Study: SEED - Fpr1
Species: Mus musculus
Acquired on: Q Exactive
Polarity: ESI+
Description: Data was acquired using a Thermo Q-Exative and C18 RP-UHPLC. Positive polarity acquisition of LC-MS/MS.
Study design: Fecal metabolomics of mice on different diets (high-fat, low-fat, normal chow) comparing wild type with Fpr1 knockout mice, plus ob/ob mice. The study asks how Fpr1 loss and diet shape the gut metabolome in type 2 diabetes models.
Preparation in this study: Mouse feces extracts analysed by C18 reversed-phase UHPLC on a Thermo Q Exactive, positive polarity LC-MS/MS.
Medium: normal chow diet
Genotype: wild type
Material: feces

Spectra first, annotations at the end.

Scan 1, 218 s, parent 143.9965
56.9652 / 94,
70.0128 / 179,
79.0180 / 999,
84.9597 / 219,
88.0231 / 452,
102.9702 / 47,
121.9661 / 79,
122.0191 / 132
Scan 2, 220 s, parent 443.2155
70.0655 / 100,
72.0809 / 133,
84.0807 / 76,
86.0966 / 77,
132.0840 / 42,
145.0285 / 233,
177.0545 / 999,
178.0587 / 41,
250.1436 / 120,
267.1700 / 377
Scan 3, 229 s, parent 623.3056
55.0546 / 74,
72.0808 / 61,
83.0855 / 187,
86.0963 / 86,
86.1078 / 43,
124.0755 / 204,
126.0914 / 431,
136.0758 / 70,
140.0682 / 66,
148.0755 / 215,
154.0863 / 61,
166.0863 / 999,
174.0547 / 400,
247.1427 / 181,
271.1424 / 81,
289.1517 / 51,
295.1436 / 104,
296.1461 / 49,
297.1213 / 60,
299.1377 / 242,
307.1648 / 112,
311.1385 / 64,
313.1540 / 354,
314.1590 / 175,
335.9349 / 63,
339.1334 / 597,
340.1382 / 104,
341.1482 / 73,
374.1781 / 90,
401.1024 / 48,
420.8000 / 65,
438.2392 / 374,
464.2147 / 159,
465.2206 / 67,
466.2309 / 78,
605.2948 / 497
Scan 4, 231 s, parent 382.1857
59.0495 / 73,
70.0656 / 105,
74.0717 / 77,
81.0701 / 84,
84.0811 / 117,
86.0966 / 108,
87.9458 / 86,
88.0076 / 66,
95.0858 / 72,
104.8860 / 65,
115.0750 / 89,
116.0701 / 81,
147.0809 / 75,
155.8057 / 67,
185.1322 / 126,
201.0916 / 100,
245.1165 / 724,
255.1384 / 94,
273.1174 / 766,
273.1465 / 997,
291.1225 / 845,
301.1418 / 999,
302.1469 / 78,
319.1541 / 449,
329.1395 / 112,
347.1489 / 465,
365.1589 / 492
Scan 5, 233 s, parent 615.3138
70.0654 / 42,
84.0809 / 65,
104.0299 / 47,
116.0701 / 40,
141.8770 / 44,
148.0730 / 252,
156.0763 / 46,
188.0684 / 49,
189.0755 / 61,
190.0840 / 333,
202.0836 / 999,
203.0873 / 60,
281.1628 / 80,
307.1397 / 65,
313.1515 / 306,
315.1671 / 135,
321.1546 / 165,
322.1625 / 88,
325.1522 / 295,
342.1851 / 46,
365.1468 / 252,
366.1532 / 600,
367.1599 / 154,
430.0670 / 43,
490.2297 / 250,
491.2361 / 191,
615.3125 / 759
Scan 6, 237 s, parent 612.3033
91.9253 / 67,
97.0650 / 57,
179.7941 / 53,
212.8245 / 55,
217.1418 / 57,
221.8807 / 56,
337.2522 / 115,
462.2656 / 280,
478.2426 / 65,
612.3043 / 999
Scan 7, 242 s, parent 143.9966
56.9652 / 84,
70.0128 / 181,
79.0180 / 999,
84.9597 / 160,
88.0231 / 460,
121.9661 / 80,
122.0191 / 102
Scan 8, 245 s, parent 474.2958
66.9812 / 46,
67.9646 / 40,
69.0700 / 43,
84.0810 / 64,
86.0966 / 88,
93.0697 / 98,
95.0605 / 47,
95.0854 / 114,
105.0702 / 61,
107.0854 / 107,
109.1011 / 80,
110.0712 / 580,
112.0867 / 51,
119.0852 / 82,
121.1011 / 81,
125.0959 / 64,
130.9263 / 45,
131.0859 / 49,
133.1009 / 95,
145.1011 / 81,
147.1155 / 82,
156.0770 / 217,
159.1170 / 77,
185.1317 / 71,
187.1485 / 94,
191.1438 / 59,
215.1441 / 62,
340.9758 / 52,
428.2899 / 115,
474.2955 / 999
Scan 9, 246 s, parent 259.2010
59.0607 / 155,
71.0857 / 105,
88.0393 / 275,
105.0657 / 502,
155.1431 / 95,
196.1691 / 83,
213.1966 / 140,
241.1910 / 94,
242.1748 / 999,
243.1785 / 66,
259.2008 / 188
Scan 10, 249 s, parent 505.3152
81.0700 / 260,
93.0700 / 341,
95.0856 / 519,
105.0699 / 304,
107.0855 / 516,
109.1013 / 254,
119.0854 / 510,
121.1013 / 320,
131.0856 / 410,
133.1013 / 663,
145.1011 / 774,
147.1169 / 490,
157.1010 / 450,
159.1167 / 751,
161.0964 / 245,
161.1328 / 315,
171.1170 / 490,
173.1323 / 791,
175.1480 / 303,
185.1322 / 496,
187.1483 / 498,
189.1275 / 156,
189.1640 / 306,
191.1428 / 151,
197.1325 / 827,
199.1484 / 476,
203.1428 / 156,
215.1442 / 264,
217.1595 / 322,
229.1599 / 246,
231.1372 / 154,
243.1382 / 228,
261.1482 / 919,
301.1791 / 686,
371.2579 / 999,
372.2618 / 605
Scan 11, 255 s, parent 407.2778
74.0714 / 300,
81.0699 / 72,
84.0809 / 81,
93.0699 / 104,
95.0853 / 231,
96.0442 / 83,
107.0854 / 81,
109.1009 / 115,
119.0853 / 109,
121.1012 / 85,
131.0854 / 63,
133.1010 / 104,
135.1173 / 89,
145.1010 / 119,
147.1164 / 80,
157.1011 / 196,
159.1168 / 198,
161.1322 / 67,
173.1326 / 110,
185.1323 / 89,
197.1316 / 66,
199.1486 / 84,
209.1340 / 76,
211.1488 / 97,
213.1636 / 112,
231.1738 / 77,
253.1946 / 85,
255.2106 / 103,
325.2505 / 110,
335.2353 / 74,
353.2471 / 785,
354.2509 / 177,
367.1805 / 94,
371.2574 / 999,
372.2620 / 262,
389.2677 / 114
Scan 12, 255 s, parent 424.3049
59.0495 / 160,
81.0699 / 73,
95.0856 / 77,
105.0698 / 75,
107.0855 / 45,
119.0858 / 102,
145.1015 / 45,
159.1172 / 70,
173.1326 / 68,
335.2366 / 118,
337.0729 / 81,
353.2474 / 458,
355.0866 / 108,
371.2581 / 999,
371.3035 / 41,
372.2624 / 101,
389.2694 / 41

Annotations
1 (143.9965): Not annotated.
2 (443.2155): The ion is C24H31N2O6+. Class: Cinnamic acids and derivatives. (p = 0.95).
Fragment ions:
  70.0655: C4H8N+
  72.0809: C4H10N+
  84.0807: C5H10N+
  86.0966: C5H12N+
  145.0285: C9H5O2+
  177.0545: C10H9O3+
  250.1436: C14H20NO3+
  267.1700: C14H23N2O3+
3 (623.3056): Ion C33H43N4O8+, likely [M+H]+ of C33H42N4O8; structure open. Class: Tetrapyrroles and derivatives. (p = 0.92).
Fragment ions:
  55.0546: C4H7+
  72.0808: C4H10N+
  83.0855: C6H11+
  86.0963: C5H12N+
  124.0755: C7H10NO+
  126.0914: C7H12NO+
  136.0758: C8H10NO+
  148.0755: C9H10NO+
  154.0863: C8H12NO2+
  166.0863: C9H12NO2+
  174.0547: C10H8NO2+
  247.1427: C14H19N2O2+
  295.1436: C18H19N2O2+
  299.1377: C17H19N2O3+
  307.1648: C16H23N2O4+
  311.1385: C18H19N2O3+
  313.1540: C18H21N2O3+
  339.1334: C19H19N2O4+
  341.1482: C19H21N2O4+
  438.2392: C25H32N3O4+
  464.2147: C23H32N2O8+•
  605.2948: C33H41N4O7+ (loss of H2O)
4 (382.1857): Ion C19H28NO7+, likely [M+NH4]+ of C19H24O7; structure open.
Fragment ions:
  59.0495: C3H7O+
  81.0701: C6H9+
  95.0858: C7H11+
  115.0750: C6H11O2+
  147.0809: C10H11O+
  185.1322: C14H17+
  201.0916: C13H13O2+
  245.1165: C15H17O3+
  255.1384: C17H19O2+
  291.1225: C16H19O5+ (loss of C3H9NO2)
  301.1418: C18H21O4+ (loss of CH7NO3)
  319.1541: C18H23O5+ (loss of CH5NO2)
  329.1395: C19H21O5+ (loss of 2 H2O + NH3)
  347.1489: C19H23O6+ (loss of H2O + NH3)
  365.1589: C19H25O7+ (loss of NH3)
5 (615.3138): Ion C33H44N4NaO6+, likely [M+Na]+ of C33H44N4O6; structure open. Class: Tetrapyrroles and derivatives.
Possible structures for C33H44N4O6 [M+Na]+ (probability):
  Urobilinogen, CCC1=C(C)C(Cc2[nH]c(Cc3[nH]c(CC4NC(=O)C(C)=C4CC)c(C)c3CCC(=O)O)c(CCC(=O)O)c2C)NC1=O: 59%
  CCC1=C(C)C(Cc2[nH]c(Cc3[nH]c(CC4NC(=O)C(CC)=C4C)c(C)c3CCC(=O)O)c(CCC(=O)O)c2C)NC1=O: 8%
  something else: 33%
Fragment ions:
  70.0654: C4H8N+
  84.0809: C5H10N+
  116.0701: C5H10NO2+
  148.0730: C7H11NNaO+
  156.0763: C6H10N3O2+
  188.0684: C9H11NNaO2+
  190.0840: C9H13NNaO2+
  202.0836: C10H13NNaO2+
  281.1628: C16H22N2NaO+
  307.1397: C14H19N4O4+
  322.1625: C15H25NNaO5+
  342.1851: C24H24NO+
  490.2297: C26H33N3NaO5+
  615.3125: C33H44N4NaO6+ (precursor)
6 (612.3033): Not annotated.
7 (143.9966): No confident match or formula.
8 (474.2958): The ion is C26H40N3O5+. (p = 0.97).
Fragment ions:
  69.0700: C5H9+
  84.0810: C5H10N+
  86.0966: C5H12N+
  93.0697: C7H9+
  95.0605: C5H7N2+
  95.0854: C7H11+
  105.0702: C8H9+
  107.0854: C8H11+
  109.1011: C8H13+
  110.0712: C5H8N3+
  112.0867: C5H10N3+
  119.0852: C9H11+
  121.1011: C9H13+
  125.0959: C8H13O+
  131.0859: C10H11+
  133.1009: C10H13+
  145.1011: C11H13+
  156.0770: C6H10N3O2+
  159.1170: C12H15+
  185.1317: C14H17+
  187.1485: C14H19+
  191.1438: C13H19O+
  215.1441: C15H19O+
  428.2899: C25H38N3O3+ (loss of CH2O2)
  474.2955: C26H40N3O5+ (precursor)
9 (259.2010): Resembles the [M+H]+ spectrum of Asn-C10:0 (CCCCCCCCCC(=O)NC(CC(N)=O)C(=O)O, m/z 287.1965); the precursor differs by -CO. Ion C13H27N2O3+, neutral C13H26N2O3. The scaffold is a hypothesis.
Fragment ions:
  59.0607: C2H7N2+
  71.0857: C5H11+
  88.0393: C3H6NO2+
  105.0657: C3H9N2O2+
  155.1431: C10H19O+
  242.1748: C13H24NO3+ (loss of NH3)
  259.2008: C13H27N2O3+ (precursor)
10 (505.3152): Ion C29H45O7+, likely [M+H]+ of C29H44O7; structure open. (p = 0.70).
Possible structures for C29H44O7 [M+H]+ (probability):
  COC(=O)CCC(C)C1CCC2C3C(OC(C)=O)CC4CC(OC(C)=O)CCC4(C)C3CC(=O)C12C: 5%
  COC(=O)CCC(C)C1CCC2C3C(OC(C)=O)CC4C(OC(C)=O)C(=O)CCC4(C)C3CCC12C: 4%
  COC(=O)CCC(C)C1CCC2C3CCC4CC(OC(C)=O)CCC4(C)C3C(=O)C(OC(C)=O)C12C: 4%
  something else: 87%
Fragment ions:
  81.0700: C6H9+
  93.0700: C7H9+
  95.0856: C7H11+
  105.0699: C8H9+
  107.0855: C8H11+
  109.1013: C8H13+
  119.0854: C9H11+
  121.1013: C9H13+
  131.0856: C10H11+
  133.1013: C10H13+
  145.1011: C11H13+
  147.1169: C11H15+
  157.1010: C12H13+
  159.1167: C12H15+
  161.0964: C11H13O+
  161.1328: C12H17+
  171.1170: C13H15+
  173.1323: C13H17+
  175.1480: C13H19+
  185.1322: C14H17+
  187.1483: C14H19+
  189.1275: C13H17O+
  189.1640: C14H21+
  191.1428: C13H19O+
  197.1325: C15H17+
  199.1484: C15H19+
  203.1428: C14H19O+
  217.1595: C15H21O+
  231.1372: C15H19O2+
  243.1382: C16H19O2+
  261.1482: C16H21O3+
  301.1791: C19H25O3+
  371.2579: C24H35O3+
11 (407.2778): Ion C24H39O5+, likely [M+H]+ of C24H38O5; structure open. Class: Steroids and steroid derivatives. (p = 0.91).
Fragment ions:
  81.0699: C6H9+
  93.0699: C7H9+
  95.0853: C7H11+
  107.0854: C8H11+
  109.1009: C8H13+
  119.0853: C9H11+
  121.1012: C9H13+
  131.0854: C10H11+
  133.1010: C10H13+
  135.1173: C10H15+
  145.1010: C11H13+
  147.1164: C11H15+
  157.1011: C12H13+
  159.1168: C12H15+
  161.1322: C12H17+
  173.1326: C13H17+
  185.1323: C14H17+
  197.1316: C15H17+
  199.1486: C15H19+
  211.1488: C16H19+
  213.1636: C16H21+
  231.1738: C16H23O+
  255.2106: C19H27+
  335.2353: C24H31O+ (loss of H8O4)
  353.2471: C24H33O2+ (loss of 3 H2O)
  371.2574: C24H35O3+ (loss of 2 H2O)
  389.2677: C24H37O4+ (loss of H2O)
12 (424.3049): The ion is C24H42NO5+. Class: Steroids and steroid derivatives.
Fragment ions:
  59.0495: C3H7O+
  81.0699: C6H9+
  95.0856: C7H11+
  105.0698: C8H9+
  107.0855: C8H11+
  119.0858: C9H11+
  145.1015: C11H13+
  159.1172: C12H15+
  173.1326: C13H17+
  335.2366: C24H31O+ (loss of H11NO4)
  353.2474: C24H33O2+ (loss of H9NO3)
  371.2581: C24H35O3+ (loss of 2 H2O + NH3)
  389.2694: C24H37O4+ (loss of H2O + NH3)
